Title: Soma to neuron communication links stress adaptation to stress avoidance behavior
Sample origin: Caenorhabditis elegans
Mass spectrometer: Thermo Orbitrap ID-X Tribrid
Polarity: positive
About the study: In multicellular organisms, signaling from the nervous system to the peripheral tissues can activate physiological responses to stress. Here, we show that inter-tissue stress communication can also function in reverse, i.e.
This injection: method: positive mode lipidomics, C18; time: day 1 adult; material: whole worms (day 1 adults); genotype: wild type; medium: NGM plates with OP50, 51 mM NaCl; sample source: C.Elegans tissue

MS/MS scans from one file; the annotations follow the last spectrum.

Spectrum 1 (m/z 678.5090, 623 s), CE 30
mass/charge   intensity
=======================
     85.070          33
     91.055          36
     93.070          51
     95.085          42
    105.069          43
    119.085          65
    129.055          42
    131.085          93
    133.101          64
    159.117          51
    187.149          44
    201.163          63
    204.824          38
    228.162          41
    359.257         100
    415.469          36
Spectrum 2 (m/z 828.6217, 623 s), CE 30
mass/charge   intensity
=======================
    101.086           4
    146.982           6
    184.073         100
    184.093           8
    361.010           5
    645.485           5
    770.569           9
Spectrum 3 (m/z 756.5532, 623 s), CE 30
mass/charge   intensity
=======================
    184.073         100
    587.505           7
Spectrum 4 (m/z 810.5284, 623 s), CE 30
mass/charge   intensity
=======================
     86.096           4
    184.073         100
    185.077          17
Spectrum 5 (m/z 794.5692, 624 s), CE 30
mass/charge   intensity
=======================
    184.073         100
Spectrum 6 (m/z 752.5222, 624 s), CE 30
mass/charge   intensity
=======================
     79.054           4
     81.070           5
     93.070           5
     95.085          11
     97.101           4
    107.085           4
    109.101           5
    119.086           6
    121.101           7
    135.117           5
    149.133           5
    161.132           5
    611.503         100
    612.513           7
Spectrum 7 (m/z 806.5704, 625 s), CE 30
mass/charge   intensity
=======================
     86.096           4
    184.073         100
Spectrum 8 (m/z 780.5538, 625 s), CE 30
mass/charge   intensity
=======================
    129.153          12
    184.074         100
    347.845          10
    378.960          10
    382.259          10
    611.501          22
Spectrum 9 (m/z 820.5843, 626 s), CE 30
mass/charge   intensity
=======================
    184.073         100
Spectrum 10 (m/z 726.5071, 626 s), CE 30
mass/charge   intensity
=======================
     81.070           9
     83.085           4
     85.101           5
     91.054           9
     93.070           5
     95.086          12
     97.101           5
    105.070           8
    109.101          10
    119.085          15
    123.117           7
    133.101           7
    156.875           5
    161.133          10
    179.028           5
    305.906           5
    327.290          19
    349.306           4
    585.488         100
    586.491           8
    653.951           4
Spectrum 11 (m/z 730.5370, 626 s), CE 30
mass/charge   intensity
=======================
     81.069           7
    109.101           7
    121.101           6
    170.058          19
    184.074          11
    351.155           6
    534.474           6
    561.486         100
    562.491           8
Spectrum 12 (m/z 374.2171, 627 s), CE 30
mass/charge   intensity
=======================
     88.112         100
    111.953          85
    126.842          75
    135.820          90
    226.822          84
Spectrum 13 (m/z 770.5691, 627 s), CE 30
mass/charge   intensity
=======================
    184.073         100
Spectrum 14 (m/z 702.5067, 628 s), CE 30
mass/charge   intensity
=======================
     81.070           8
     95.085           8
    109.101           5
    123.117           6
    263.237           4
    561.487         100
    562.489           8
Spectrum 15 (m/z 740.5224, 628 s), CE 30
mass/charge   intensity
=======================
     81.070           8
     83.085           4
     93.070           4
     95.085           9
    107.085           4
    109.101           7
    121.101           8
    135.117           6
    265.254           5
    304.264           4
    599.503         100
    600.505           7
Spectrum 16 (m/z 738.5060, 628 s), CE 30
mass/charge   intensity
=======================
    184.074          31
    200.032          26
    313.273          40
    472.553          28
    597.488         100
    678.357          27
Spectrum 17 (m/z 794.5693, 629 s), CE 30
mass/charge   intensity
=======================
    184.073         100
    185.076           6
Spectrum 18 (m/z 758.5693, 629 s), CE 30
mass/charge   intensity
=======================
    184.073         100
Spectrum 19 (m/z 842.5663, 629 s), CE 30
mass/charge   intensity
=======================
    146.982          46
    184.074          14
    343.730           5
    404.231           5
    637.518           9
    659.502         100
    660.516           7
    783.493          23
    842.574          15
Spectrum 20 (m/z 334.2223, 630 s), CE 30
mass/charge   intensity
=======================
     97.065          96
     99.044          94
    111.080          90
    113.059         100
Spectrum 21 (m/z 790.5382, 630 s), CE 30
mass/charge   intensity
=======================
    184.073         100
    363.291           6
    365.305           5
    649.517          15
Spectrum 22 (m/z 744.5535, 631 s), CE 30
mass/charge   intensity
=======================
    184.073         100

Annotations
1 (678.5090): Best ion formula, uncertain: C43H68NO5+.
Peak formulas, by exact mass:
  359.257: C23H35O3+
  201.163: C15H21+
  187.149: C14H19+
  159.117: C12H15+
  133.101: C10H13+
  131.085: C10H11+
  129.055: C6H9O3+
  119.085: C9H11+
  105.069: C8H9+
  95.085: C7H11+
  93.070: C7H9+
  91.055: C7H7+
2 (828.6217): Unassigned.
3 (756.5532): PC 34:3, C42H78NO8P, [M+H]+; phosphatidylcholine by its class-specific fragments.
Peak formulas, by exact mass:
  184.073: C5H15NO4P+
4 (810.5284): Ion formula C44H77NO10P+; adduct and structure open. Class: Glycerophospholipids.
Structure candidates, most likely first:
  CCCCCCCCCCCCCCCC(=O)OCC(COP(=O)([O-])OCC[N+](C)(C)C)OC(=O)CCCC=CCC1C=CC(=O)C1=CC1OC1CCCCC as [M+H]+ 0.10
  CCCCCC(=O)C=CC=CCCCCCCCC(=O)OCC(COP(=O)(O)OCC[N+](C)(C)C)OC(=O)CCCCCCCCc1oc(CCC)c(C)c1C as [M+H]+ 0.09
  CCC=CCC(O)C=CC=CCCCCCCCC(=O)OC(COC(=O)CCCCCCCCc1oc(CCC)c(C)c1C)COP(=O)(O)OCC[N+](C)(C)C as [M+H]+ 0.07
  CCC=CCC=CC=CC(O)CCCCCCCC(=O)OC(COC(=O)CCCCCCCCc1oc(CCC)c(C)c1C)COP(=O)(O)OCC[N+](C)(C)C as [M+H]+ 0.07
  CCCCCC=CC=CC(=O)CCCCCCCC(=O)OCC(COP(=O)(O)OCC[N+](C)(C)C)OC(=O)CCCCCCCCc1oc(CCC)c(C)c1C as [M+H]+ 0.07
  other 0.60
Peak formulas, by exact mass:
  184.073: C5H15NO4P+
  86.096: C5H12N+
5 (794.5692): C45H81NO8P+; most likely C45H80NO8P as [M+H]+. No structure assigned. Class: Glycerophospholipids.
Peak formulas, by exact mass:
  184.073: C5H15NO4P+
6 (752.5222): Lipid: PE 37:5 (C42H74NO8P, [M+H]+).
Peak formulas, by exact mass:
  611.503: C40H67O4+
  161.132: C12H17+
  149.133: C11H17+
  135.117: C10H15+
  121.101: C9H13+
  119.086: C9H11+
  109.101: C8H13+
  107.085: C8H11+
  97.101: C7H13+
  95.085: C7H11+
  93.070: C7H9+
  81.070: C6H9+
  79.054: C6H7+
7 (806.5704): C46H81NO8P+; most likely C46H80NO8P as [M+H]+. No structure assigned. Class: Glycerophospholipids.
Peak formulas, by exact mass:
  184.073: C5H15NO4P+
  86.096: C5H12N+
8 (780.5538): Fragments are those of a phosphatidylcholine. Mass fits PC 36:5, C44H78NO8P, as [M+H]+. Only the total of carbons and double bonds is known.
Peak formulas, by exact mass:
  184.074: C5H15NO4P+
9 (820.5843): C47H83NO8P+; most likely C47H82NO8P as [M+H]+. No structure assigned. Class: Glycerophospholipids.
Peak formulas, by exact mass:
  184.073: C5H15NO4P+
10 (726.5071): Fragments are those of a phosphatidylethanolamine. Mass fits PE 35:4, C40H72NO8P, as [M+H]+.
Peak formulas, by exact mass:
  585.488: C38H65O4+
  161.133: C12H17+
  133.101: C10H13+
  123.117: C9H15+
  119.085: C9H11+
  109.101: C8H13+
  105.070: C8H9+
  97.101: C7H13+
  95.086: C7H11+
  93.070: C7H9+
  91.054: C7H7+
  85.101: C6H13+
  83.085: C6H11+
  81.070: C6H9+
11 (730.5370): C40H77NO8P+; most likely C40H76NO8P as [M+H]+. No structure assigned. Class: Glycerophospholipids.
Structure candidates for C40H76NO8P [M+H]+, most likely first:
  PE-NMe2(18:2(9Z,12Z)/15:0), CCCCCC=CCC=CCCCCCCCC(=O)OCC(COP(=O)(O)OCCN(C)C)OC(=O)CCCCCCCCCCCCCC 0.29
  PE-NMe2(15:0/18:2(9Z,12Z)), CCCCCC=CCC=CCCCCCCCC(=O)OC(COC(=O)CCCCCCCCCCCCCC)COP(=O)(O)OCCN(C)C 0.27
  other 0.44
Peak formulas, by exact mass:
  561.486: C36H65O4+
  351.155: C15H28O7P+
  184.074: C5H15NO4P+
  170.058: C4H13NO4P+
  121.101: C9H13+
  109.101: C8H13+
  81.069: C6H9+
12 (374.2171): Not annotated.
13 (770.5691): C43H81NO8P+; most likely C43H80NO8P as [M+H]+. No structure assigned. Class: Glycerophospholipids.
Peak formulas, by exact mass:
  184.073: C5H15NO4P+
14 (702.5067): phosphatidylethanolamine; PE 33:2; C38H72NO8P; [M+H]+. Sum composition; the individual chains are not resolved.
Peak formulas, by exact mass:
  561.487: C36H65O4+
  263.237: C18H31O+
  123.117: C9H15+
  109.101: C8H13+
  95.085: C7H11+
  81.070: C6H9+
15 (740.5224): Level 3: PE 36:4 | C41H74NO8P | [M+H]+.
Peak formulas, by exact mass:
  599.503: C39H67O4+
  135.117: C10H15+
  121.101: C9H13+
  109.101: C8H13+
  107.085: C8H11+
  95.085: C7H11+
  93.070: C7H9+
  83.085: C6H11+
  81.070: C6H9+
16 (738.5060): Ion formula C41H73NO8P+; adduct and structure open. Class: Glycerophospholipids.
Peak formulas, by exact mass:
  597.488: C39H65O4+
  313.273: C19H37O3+
  200.032: C4H11NO6P+
  184.074: C5H15NO4P+
17 (794.5693): Ion formula C45H81NO8P+; adduct and structure open. Class: Glycerophospholipids.
Peak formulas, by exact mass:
  184.073: C5H15NO4P+
18 (758.5693): Level 3: PC 34:2 | C42H80NO8P | [M+H]+.
Peak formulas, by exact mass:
  184.073: C5H15NO4P+
19 (842.5663): C47H82NNaO8P+; most likely C47H82NO8P as [M+Na]+. No structure assigned. Class: Glycerophospholipids.
Peak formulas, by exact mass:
  842.574: C47H82NNaO8P+ (precursor)
  783.493: C44H73NaO8P+ loss of C3H9N
  659.502: C44H67O4+
  637.518: C42H69O4+
  404.231: C21H36NNaO3P+
  146.982: C2H5NaO4P+
20 (334.2223): Ion formula C16H32NO6+; adduct and structure open.
Peak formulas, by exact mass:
  113.059: C6H9O2+
  111.080: C7H11O+
  99.044: C5H7O2+
  97.065: C6H9O+
21 (790.5382): Ion formula C45H77NO8P+; adduct and structure open. Class: Glycerophospholipids.
Peak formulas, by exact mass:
  649.517: C43H69O4+
  365.305: C23H41O3+
  184.073: C5H15NO4P+
22 (744.5535): C41H79NO8P+; most likely C41H78NO8P as [M+H]+. No structure assigned. Class: Glycerophospholipids.
Peak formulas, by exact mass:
  184.073: C5H15NO4P+
